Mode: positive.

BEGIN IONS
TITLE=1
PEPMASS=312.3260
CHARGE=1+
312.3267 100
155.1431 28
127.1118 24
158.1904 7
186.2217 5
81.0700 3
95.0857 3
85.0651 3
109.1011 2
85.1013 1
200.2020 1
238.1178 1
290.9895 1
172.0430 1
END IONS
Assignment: The ion is C20H42NO+. Estimated probability 0.99. tR 12.8 min.
Peak assignments: 81.0700 C6H9+; 85.0651 C5H9O+; 85.1013 C6H13+; 95.0857 C7H11+; 109.1011 C8H13+; 127.1118 C8H15O+; 155.1431 C10H19O+; 158.1904 C10H24N+; 186.2217 C12H28N+; 200.2020 C12H26NO+; 312.3267 precursor

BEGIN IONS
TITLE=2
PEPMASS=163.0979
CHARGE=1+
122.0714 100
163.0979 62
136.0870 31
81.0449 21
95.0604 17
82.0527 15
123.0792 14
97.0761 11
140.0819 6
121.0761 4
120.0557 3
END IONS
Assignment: The ion is C8H11N4+. Estimated probability 1.00. tR 12.9 min.
Peak assignments: 81.0449 C4H5N2+; 95.0604 C5H7N2+; 97.0761 C5H9N2+; 122.0714 C6H8N3+; 123.0792 C6H9N3+•; 136.0870 C7H10N3+; 163.0979 precursor

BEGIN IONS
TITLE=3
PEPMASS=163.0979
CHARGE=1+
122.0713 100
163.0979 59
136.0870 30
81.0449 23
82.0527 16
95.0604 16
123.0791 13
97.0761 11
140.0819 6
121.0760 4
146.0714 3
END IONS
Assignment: The ion is C8H11N4+. Estimated probability 1.00. tR 12.7 min.
Peak assignments: 81.0449 C4H5N2+; 95.0604 C5H7N2+; 97.0761 C5H9N2+; 122.0713 C6H8N3+; 123.0791 C6H9N3+•; 136.0870 C7H10N3+; 163.0979 precursor

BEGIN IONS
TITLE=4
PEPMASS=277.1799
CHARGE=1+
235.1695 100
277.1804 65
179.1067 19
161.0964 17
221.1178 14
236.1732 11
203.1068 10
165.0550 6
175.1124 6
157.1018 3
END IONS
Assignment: The ion is C17H25O3+. Estimated probability 1.00. tR 12.8 min.
Peak assignments: 161.0964 C11H13O+; 165.0550 C9H9O3+; 175.1124 C12H15O+; 179.1067 C11H15O2+; 203.1068 C13H15O2+; 221.1178 C13H17O3+; 235.1695 C15H23O2+; 277.1804 precursor

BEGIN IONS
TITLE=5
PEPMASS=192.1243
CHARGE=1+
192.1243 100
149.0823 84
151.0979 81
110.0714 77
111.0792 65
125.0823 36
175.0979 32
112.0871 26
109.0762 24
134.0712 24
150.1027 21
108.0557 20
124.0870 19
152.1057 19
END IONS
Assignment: The ion is C9H14N5+. Estimated probability 0.98. tR 12.6 min.
Peak assignments: 108.0557 C5H6N3+; 109.0762 C6H9N2+; 110.0714 C5H8N3+; 112.0871 C5H10N3+; 124.0870 C6H10N3+; 125.0823 C5H9N4+; 134.0712 C7H8N3+; 149.0823 C7H9N4+; 150.1027 C8H12N3+; 151.0979 C7H11N4+; 152.1057 C7H12N4+•; 175.0979 C9H11N4+; 192.1243 precursor

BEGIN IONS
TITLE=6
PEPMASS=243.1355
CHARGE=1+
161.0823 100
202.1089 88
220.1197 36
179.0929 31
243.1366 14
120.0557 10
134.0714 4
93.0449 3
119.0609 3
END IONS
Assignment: The ion is C12H15N6+. Another ion of the same compound would help confirm this. Estimated probability 0.98. tR 12.8 min.
Peak assignments: 120.0557 C6H6N3+; 134.0714 C7H8N3+; 161.0823 C8H9N4+; 202.1089 C10H12N5+; 243.1366 precursor

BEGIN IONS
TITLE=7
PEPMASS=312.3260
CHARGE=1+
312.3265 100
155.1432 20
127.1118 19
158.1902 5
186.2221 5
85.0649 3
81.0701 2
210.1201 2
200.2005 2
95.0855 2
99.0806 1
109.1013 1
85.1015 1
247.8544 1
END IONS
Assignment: The ion is C20H42NO+. Estimated probability 0.99. tR 12.7 min.
Peak assignments: 81.0701 C6H9+; 85.0649 C5H9O+; 85.1015 C6H13+; 95.0855 C7H11+; 99.0806 C6H11O+; 109.1013 C8H13+; 127.1118 C8H15O+; 155.1432 C10H19O+; 158.1902 C10H24N+; 186.2221 C12H28N+; 200.2005 C12H26NO+; 312.3265 precursor

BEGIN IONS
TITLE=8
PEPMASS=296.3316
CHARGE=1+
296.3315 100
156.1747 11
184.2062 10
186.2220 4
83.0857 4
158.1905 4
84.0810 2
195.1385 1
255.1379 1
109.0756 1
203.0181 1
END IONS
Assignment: Likely formula C20H42N ([M]+, ion C20H42N+). Estimated probability 0.76. tR 12.9 min.
Peak assignments: 83.0857 C6H11+; 84.0810 C5H10N+; 156.1747 C10H22N+; 158.1905 C10H24N+; 184.2062 C12H26N+; 186.2220 C12H28N+; 296.3315 precursor

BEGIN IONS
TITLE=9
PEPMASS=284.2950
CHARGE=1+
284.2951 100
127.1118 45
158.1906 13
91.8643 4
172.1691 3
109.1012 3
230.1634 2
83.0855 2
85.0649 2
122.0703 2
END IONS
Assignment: The ion is C18H38NO+. Estimated probability 0.99. tR 12.9 min.
Peak assignments: 83.0855 C6H11+; 85.0649 C5H9O+; 109.1012 C8H13+; 127.1118 C8H15O+; 158.1906 C10H24N+; 172.1691 C10H22NO+; 284.2951 precursor

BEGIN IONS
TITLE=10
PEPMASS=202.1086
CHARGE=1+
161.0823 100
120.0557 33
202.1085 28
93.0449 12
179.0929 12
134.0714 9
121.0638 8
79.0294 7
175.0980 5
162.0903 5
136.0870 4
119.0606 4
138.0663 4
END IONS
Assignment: The ion is C10H12N5+. Estimated probability 0.99. tR 12.7 min.
Peak assignments: 79.0294 C4H3N2+; 93.0449 C5H5N2+; 120.0557 C6H6N3+; 134.0714 C7H8N3+; 161.0823 C8H9N4+; 175.0980 C9H11N4+; 202.1085 precursor

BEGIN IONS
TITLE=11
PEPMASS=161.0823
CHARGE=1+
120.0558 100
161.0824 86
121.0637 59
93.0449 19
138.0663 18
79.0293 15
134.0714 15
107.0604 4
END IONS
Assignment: The ion is C8H9N4+. Estimated probability 1.00. tR 13.0 min.
Peak assignments: 79.0293 C4H3N2+; 93.0449 C5H5N2+; 107.0604 C6H7N2+; 120.0558 C6H6N3+; 121.0637 C6H7N3+•; 134.0714 C7H8N3+; 161.0824 precursor

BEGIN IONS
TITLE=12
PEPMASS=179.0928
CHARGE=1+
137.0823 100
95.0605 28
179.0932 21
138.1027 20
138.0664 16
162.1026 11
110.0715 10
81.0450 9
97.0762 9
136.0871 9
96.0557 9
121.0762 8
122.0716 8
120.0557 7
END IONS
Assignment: The ion is C8H11N4O+. Estimated probability 0.96. tR 12.9 min.
Peak assignments: 81.0450 C4H5N2+; 95.0605 C5H7N2+; 96.0557 C4H6N3+; 97.0762 C5H9N2+; 110.0715 C5H8N3+; 120.0557 C6H6N3+; 121.0762 C7H9N2+; 122.0716 C6H8N3+; 136.0871 C7H10N3+; 137.0823 C6H9N4+; 138.0664 C6H8N3O+; 179.0932 precursor

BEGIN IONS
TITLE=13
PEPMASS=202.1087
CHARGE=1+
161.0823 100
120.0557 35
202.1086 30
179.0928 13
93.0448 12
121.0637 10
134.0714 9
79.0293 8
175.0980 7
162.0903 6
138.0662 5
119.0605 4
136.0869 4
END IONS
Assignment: The ion is C10H12N5+. Estimated probability 0.99. tR 12.8 min.
Peak assignments: 79.0293 C4H3N2+; 93.0448 C5H5N2+; 120.0557 C6H6N3+; 134.0714 C7H8N3+; 161.0823 C8H9N4+; 175.0980 C9H11N4+; 202.1086 precursor

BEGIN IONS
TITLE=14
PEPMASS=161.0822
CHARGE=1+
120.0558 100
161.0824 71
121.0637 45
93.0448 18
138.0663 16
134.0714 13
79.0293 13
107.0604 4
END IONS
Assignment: The ion is C8H9N4+. Estimated probability 1.00. tR 12.9 min.
Peak assignments: 79.0293 C4H3N2+; 93.0448 C5H5N2+; 107.0604 C6H7N2+; 120.0558 C6H6N3+; 121.0637 C6H7N3+•; 134.0714 C7H8N3+; 161.0824 precursor

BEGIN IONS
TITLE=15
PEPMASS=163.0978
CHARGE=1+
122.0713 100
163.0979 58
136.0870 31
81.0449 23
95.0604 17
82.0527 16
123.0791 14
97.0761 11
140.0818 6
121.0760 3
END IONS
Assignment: The ion is C8H11N4+. Estimated probability 1.00. tR 12.6 min.
Peak assignments: 81.0449 C4H5N2+; 95.0604 C5H7N2+; 97.0761 C5H9N2+; 122.0713 C6H8N3+; 123.0791 C6H9N3+•; 136.0870 C7H10N3+; 163.0979 precursor

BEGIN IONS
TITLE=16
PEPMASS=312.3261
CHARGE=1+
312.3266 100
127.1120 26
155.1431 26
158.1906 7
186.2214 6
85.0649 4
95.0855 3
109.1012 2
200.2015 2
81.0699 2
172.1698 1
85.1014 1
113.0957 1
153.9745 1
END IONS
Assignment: The ion is C20H42NO+. Estimated probability 0.99. tR 13.0 min.
Peak assignments: 81.0699 C6H9+; 85.0649 C5H9O+; 85.1014 C6H13+; 95.0855 C7H11+; 109.1012 C8H13+; 113.0957 C7H13O+; 127.1120 C8H15O+; 155.1431 C10H19O+; 158.1906 C10H24N+; 172.1698 C10H22NO+; 186.2214 C12H28N+; 200.2015 C12H26NO+; 312.3266 precursor

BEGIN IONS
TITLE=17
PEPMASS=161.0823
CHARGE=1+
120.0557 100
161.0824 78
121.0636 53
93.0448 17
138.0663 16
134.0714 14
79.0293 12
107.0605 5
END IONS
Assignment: The ion is C8H9N4+. Estimated probability 1.00. tR 12.8 min.
Peak assignments: 79.0293 C4H3N2+; 93.0448 C5H5N2+; 107.0605 C6H7N2+; 120.0557 C6H6N3+; 121.0636 C6H7N3+•; 134.0714 C7H8N3+; 161.0824 precursor

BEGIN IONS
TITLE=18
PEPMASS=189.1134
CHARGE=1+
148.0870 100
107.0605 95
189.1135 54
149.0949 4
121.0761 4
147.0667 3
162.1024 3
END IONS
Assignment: The ion is C10H13N4+. Estimated probability 0.99. tR 12.8 min.
Peak assignments: 107.0605 C6H7N2+; 121.0761 C7H9N2+; 148.0870 C8H10N3+; 189.1135 precursor

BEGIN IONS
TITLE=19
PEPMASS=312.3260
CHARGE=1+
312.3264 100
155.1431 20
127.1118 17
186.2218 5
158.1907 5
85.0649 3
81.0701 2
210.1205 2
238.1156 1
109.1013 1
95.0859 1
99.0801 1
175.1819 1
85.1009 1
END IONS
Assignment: The ion is C20H42NO+. Estimated probability 0.99. tR 12.6 min.
Peak assignments: 81.0701 C6H9+; 85.0649 C5H9O+; 85.1009 C6H13+; 95.0859 C7H11+; 99.0801 C6H11O+; 109.1013 C8H13+; 127.1118 C8H15O+; 155.1431 C10H19O+; 158.1907 C10H24N+; 186.2218 C12H28N+; 312.3264 precursor

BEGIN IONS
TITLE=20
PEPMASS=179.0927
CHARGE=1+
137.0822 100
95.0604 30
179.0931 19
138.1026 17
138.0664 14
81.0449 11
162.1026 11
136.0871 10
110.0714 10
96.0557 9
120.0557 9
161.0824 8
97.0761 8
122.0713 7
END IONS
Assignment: The ion is C8H11N4O+. Estimated probability 0.96. tR 12.7 min.
Peak assignments: 81.0449 C4H5N2+; 95.0604 C5H7N2+; 96.0557 C4H6N3+; 97.0761 C5H9N2+; 110.0714 C5H8N3+; 120.0557 C6H6N3+; 122.0713 C6H8N3+; 136.0871 C7H10N3+; 137.0822 C6H9N4+; 138.0664 C6H8N3O+; 161.0824 C8H9N4+; 179.0931 precursor

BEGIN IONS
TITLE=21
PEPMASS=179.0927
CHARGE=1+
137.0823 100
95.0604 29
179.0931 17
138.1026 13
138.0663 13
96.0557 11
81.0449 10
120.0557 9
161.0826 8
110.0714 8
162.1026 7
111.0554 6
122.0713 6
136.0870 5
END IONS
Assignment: The ion is C8H11N4O+. Estimated probability 0.96. tR 12.8 min.
Peak assignments: 81.0449 C4H5N2+; 95.0604 C5H7N2+; 96.0557 C4H6N3+; 110.0714 C5H8N3+; 111.0554 C5H7N2O+; 120.0557 C6H6N3+; 122.0713 C6H8N3+; 136.0870 C7H10N3+; 137.0823 C6H9N4+; 138.0663 C6H8N3O+; 161.0826 C8H9N4+; 179.0931 precursor

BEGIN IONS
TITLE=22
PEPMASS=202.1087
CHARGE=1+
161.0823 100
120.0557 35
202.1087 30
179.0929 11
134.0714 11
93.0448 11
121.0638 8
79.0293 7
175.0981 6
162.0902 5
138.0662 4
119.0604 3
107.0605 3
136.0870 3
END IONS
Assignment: The ion is C10H12N5+. Estimated probability 0.99. tR 12.9 min.
Peak assignments: 79.0293 C4H3N2+; 93.0448 C5H5N2+; 120.0557 C6H6N3+; 134.0714 C7H8N3+; 161.0823 C8H9N4+; 175.0981 C9H11N4+; 202.1087 precursor

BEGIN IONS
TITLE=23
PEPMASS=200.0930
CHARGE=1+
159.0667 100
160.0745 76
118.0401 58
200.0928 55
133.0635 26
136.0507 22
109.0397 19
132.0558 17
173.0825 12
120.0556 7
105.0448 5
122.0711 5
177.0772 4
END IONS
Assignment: The ion is C10H10N5+. Estimated probability 0.93. tR 12.8 min.
Peak assignments: 105.0448 C6H5N2+; 118.0401 C6H4N3+; 120.0556 C6H6N3+; 122.0711 C6H8N3+; 132.0558 C7H6N3+; 133.0635 C7H7N3+•; 159.0667 C8H7N4+; 160.0745 C8H8N4+•; 173.0825 C9H9N4+; 200.0928 precursor

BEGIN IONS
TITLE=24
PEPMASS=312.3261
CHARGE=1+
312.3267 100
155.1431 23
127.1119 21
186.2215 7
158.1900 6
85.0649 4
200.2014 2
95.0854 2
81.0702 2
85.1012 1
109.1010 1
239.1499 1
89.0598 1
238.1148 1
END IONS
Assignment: Best ion formula, uncertain: C20H42NO+. Estimated probability 0.87. tR 12.9 min.
Peak assignments: 81.0702 C6H9+; 85.0649 C5H9O+; 85.1012 C6H13+; 95.0854 C7H11+; 109.1010 C8H13+; 127.1119 C8H15O+; 155.1431 C10H19O+; 158.1900 C10H24N+; 186.2215 C12H28N+; 200.2014 C12H26NO+; 312.3267 precursor

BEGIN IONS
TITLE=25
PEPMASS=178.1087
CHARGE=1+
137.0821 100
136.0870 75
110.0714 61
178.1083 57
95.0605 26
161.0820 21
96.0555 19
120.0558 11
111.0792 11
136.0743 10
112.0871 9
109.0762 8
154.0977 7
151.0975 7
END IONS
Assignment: The ion is C8H12N5+. Estimated probability 1.00. tR 12.6 min.
Peak assignments: 95.0605 C5H7N2+; 96.0555 C4H6N3+; 109.0762 C6H9N2+; 110.0714 C5H8N3+; 112.0871 C5H10N3+; 120.0558 C6H6N3+; 136.0743 C6H8N4+•; 136.0870 C7H10N3+; 137.0821 C6H9N4+; 151.0975 C7H11N4+; 161.0820 C8H9N4+; 178.1083 precursor

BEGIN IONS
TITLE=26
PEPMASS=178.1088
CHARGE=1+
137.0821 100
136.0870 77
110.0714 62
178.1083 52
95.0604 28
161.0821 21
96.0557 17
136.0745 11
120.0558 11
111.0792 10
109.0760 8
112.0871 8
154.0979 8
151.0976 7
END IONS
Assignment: The ion is C8H12N5+. Estimated probability 1.00. tR 12.8 min.
Peak assignments: 95.0604 C5H7N2+; 96.0557 C4H6N3+; 109.0760 C6H9N2+; 110.0714 C5H8N3+; 112.0871 C5H10N3+; 120.0558 C6H6N3+; 136.0745 C6H8N4+•; 136.0870 C7H10N3+; 137.0821 C6H9N4+; 151.0976 C7H11N4+; 161.0821 C8H9N4+; 178.1083 precursor

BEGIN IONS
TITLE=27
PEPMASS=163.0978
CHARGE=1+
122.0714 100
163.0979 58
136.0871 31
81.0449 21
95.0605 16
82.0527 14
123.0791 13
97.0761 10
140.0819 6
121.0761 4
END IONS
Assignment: The ion is C8H11N4+. Estimated probability 1.00. tR 12.8 min.
Peak assignments: 81.0449 C4H5N2+; 95.0605 C5H7N2+; 97.0761 C5H9N2+; 122.0714 C6H8N3+; 123.0791 C6H9N3+•; 136.0871 C7H10N3+; 163.0979 precursor

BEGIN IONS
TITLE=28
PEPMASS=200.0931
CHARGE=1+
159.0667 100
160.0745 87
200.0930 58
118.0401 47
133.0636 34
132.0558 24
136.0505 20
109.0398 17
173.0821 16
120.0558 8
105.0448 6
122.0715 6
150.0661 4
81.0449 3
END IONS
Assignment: The ion is C10H10N5+. Estimated probability 0.93. tR 12.9 min.
Peak assignments: 105.0448 C6H5N2+; 118.0401 C6H4N3+; 120.0558 C6H6N3+; 122.0715 C6H8N3+; 132.0558 C7H6N3+; 133.0636 C7H7N3+•; 159.0667 C8H7N4+; 160.0745 C8H8N4+•; 173.0821 C9H9N4+; 200.0930 precursor

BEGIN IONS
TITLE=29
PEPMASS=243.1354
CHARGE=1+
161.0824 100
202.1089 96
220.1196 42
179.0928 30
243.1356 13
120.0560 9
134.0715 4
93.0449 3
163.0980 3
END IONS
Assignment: The ion is C12H15N6+. Another ion of the same compound would help confirm this. Estimated probability 0.97. tR 12.9 min.
Peak assignments: 120.0560 C6H6N3+; 161.0824 C8H9N4+; 202.1089 C10H12N5+; 243.1356 precursor

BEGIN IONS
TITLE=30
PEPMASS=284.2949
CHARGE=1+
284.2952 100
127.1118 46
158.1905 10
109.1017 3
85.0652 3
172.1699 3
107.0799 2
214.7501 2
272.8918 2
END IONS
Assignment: The ion is C18H38NO+. Estimated probability 0.99. tR 12.7 min.
Peak assignments: 85.0652 C5H9O+; 109.1017 C8H13+; 127.1118 C8H15O+; 158.1905 C10H24N+; 172.1699 C10H22NO+; 284.2952 precursor

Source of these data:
Source given for the study: environmental samples
Acquired on: Q Exactive
Preparation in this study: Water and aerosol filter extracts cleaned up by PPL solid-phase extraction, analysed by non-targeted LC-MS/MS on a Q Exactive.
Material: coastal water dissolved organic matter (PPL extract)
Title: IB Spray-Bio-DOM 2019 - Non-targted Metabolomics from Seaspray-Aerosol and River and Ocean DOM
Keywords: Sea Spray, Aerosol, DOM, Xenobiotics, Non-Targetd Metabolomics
